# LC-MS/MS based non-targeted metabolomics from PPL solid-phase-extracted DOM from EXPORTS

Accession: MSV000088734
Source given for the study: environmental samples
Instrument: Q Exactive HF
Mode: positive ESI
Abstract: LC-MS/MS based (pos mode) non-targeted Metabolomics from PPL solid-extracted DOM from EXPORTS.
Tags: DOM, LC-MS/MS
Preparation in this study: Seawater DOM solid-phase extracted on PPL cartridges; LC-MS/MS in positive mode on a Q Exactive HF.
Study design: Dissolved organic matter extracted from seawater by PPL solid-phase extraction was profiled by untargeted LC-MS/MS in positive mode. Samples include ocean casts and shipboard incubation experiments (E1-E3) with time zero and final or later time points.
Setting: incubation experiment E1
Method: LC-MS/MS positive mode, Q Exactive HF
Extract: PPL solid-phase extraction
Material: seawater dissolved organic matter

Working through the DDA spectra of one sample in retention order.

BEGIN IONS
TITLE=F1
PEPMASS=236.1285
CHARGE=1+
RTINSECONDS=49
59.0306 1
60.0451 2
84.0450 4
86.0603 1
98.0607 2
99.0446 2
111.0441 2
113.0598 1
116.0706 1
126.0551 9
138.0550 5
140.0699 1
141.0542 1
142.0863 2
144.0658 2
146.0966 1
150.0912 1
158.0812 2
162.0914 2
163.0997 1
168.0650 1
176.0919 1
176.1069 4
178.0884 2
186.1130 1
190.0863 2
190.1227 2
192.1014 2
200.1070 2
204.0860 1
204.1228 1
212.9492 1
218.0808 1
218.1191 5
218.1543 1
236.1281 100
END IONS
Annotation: Composition C13H18NO3+; not identified further. Estimated probability 0.99.

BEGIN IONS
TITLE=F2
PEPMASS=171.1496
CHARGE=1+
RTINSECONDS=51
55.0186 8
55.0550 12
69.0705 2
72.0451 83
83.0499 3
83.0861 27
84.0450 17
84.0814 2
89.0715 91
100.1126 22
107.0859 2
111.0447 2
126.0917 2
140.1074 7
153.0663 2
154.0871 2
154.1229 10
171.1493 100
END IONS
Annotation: Likely formula C9H18N2O ([M+H]+, ion C9H19N2O+). Estimated probability 0.87.
Chance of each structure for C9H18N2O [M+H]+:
3-Cyclohexyl-1,1-dimethylurea, CN(C)C(=O)NC1CCCCC1: 13%
none of these: 87%

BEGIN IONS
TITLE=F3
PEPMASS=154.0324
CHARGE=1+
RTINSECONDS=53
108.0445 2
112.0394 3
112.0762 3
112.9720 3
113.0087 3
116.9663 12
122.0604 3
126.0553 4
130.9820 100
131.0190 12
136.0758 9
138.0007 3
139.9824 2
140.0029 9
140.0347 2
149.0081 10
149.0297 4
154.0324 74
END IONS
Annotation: No annotation.

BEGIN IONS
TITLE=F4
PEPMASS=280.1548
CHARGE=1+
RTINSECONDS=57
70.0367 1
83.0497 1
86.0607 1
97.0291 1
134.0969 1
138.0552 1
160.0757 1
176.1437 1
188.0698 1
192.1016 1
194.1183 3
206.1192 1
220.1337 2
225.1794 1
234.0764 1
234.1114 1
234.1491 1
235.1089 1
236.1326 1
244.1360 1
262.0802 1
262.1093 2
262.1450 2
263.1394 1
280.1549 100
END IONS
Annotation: Composition C15H22NO4+; not identified further. Estimated probability 0.91.

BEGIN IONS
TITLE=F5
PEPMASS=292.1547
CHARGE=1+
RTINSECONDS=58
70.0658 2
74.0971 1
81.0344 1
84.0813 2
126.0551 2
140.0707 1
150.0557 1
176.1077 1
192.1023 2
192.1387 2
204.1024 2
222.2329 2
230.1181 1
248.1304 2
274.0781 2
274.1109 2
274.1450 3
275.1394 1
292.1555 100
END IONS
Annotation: Best ion formula, uncertain: C16H22NO4+. Estimated probability 0.88.
Chance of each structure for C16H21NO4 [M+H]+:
O=C1CC2CC3C(=O)C4(O)N5CCCC13C4(C2)C(O)CC5: 10%
none of these: 90%

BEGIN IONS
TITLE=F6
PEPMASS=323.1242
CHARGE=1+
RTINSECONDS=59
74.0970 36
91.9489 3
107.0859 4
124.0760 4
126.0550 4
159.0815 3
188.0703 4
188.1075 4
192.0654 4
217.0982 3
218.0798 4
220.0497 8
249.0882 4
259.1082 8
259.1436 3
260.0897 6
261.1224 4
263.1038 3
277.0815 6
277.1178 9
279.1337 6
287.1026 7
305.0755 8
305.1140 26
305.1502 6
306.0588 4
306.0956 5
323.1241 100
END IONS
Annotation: Composition C15H19N2O6+; not identified further. Estimated probability 0.96.

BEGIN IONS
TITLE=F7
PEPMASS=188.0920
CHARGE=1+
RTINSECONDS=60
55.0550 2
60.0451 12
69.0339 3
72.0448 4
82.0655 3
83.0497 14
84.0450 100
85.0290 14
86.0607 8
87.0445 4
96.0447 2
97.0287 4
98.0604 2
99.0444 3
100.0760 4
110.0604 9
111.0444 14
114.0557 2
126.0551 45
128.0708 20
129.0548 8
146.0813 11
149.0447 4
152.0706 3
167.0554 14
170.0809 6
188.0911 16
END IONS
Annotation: Composition C8H14NO4+; not identified further. Class: Organooxygen compounds. Estimated probability 1.00.

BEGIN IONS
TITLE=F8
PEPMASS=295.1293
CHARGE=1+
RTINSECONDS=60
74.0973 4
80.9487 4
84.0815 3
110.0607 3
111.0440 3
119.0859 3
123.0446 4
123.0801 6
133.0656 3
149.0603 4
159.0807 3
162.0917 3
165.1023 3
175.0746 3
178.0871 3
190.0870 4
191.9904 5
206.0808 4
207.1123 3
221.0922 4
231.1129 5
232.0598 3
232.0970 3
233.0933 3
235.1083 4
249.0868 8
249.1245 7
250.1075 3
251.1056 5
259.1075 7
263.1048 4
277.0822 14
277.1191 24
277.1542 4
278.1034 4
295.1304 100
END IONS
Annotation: Composition C14H19N2O5+; not identified further. Estimated probability 0.96.

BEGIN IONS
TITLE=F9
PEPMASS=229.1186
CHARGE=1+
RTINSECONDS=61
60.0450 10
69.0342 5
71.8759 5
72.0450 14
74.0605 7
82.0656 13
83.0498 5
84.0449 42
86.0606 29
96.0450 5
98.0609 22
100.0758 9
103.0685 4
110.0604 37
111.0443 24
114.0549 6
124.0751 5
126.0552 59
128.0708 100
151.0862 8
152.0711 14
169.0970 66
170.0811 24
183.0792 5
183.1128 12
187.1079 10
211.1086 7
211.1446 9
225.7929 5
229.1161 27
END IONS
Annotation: Composition C10H17N2O4+; not identified further. Estimated probability 1.00.

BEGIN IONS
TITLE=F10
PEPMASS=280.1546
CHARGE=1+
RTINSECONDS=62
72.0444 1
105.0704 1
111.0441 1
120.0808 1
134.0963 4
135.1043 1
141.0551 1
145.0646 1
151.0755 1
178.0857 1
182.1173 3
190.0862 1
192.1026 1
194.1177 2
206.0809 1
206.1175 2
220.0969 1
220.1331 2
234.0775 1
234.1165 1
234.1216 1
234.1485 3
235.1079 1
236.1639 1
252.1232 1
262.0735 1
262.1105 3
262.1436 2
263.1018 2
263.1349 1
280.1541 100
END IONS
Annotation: Composition C15H22NO4+; not identified further. Estimated probability 0.99.

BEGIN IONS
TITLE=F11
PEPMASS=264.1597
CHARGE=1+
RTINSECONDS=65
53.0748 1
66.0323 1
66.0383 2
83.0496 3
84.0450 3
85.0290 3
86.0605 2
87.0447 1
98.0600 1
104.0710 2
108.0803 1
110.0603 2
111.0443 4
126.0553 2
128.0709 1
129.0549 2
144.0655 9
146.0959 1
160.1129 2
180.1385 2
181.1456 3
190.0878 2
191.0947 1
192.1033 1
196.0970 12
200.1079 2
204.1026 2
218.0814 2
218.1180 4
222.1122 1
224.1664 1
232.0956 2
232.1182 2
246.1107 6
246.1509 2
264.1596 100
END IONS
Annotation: Composition C15H22NO3+; not identified further. Estimated probability 0.95.

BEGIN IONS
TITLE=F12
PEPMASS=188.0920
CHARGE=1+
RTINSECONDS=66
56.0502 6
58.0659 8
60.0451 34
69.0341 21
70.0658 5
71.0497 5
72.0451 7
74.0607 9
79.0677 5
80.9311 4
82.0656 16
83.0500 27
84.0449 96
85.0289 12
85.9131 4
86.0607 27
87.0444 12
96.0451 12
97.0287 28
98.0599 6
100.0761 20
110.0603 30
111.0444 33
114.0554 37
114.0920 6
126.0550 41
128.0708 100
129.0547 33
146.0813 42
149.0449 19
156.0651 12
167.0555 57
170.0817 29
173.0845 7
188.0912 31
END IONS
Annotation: Composition C8H14NO4+; not identified further. Class: Organooxygen compounds. Estimated probability 1.00.
Chance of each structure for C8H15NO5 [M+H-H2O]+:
2-(Acetylamino)-2,6-Dideoxy-Alpha-Galactopyranose, CC(=O)NC1C(O)OC(C)C(O)C1O: 30%
3-acetamido-3,6-dideoxy-glucose, CC(=O)NC1C(O)C(C)OC(O)C1O: 17%
none of these: 53%

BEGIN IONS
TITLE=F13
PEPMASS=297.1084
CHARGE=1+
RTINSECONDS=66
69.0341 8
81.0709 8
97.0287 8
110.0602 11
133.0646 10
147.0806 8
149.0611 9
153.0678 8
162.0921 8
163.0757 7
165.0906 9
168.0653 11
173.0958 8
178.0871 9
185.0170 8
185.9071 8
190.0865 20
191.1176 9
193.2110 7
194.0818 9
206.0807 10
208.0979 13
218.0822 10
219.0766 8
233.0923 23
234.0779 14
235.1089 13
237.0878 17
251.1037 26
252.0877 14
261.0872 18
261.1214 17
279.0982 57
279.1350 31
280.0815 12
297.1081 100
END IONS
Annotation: Composition C13H17N2O6+; not identified further. Estimated probability 0.98.

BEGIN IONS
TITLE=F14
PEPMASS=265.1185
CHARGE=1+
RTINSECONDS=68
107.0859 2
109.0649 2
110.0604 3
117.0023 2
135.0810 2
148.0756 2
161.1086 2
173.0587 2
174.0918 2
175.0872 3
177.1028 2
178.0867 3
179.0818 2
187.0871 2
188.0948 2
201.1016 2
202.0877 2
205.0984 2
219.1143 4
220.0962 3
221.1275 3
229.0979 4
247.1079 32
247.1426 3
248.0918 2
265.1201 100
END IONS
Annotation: Composition C13H17N2O4+; not identified further. Estimated probability 1.00.

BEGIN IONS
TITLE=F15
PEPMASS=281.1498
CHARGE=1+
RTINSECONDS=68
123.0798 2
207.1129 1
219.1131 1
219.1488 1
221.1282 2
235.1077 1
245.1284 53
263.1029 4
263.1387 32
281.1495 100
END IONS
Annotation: Composition C14H21N2O4+; not identified further. Estimated probability 0.99.
Chance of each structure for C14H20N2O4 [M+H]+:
NCCCC(NC(Cc1ccccc1)C(=O)O)C(=O)O: 16%
2,5-bis(propylamino)terephthalic acid, CCCNc1cc(C(=O)O)c(NCCC)cc1C(=O)O: 9%
none of these: 75%

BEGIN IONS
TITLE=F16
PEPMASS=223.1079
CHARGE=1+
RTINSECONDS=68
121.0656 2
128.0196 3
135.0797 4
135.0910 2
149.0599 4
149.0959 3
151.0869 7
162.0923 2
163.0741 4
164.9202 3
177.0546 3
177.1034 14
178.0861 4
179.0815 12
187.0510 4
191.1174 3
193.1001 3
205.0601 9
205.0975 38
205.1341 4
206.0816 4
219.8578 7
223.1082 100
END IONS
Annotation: Composition C11H15N2O3+; not identified further. Estimated probability 0.99.

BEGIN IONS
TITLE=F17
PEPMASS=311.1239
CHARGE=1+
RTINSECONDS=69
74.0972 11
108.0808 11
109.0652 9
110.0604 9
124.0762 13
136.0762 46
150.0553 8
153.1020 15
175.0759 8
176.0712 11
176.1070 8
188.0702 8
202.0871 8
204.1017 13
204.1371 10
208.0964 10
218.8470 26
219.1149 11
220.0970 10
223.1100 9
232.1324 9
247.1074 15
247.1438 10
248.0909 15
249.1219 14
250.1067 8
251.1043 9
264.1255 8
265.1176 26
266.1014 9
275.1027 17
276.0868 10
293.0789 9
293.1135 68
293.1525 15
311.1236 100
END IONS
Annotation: Composition C14H19N2O6+; not identified further. Estimated probability 1.00.

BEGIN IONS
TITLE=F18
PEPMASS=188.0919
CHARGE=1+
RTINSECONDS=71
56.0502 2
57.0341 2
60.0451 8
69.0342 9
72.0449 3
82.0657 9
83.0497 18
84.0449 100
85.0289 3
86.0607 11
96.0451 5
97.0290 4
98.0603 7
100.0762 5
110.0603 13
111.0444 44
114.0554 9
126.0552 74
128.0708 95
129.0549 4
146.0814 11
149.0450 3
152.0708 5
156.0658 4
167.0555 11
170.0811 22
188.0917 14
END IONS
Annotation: Composition C8H14NO4+; not identified further. Class: Organooxygen compounds. May be an in-source fragment. Estimated probability 1.00.
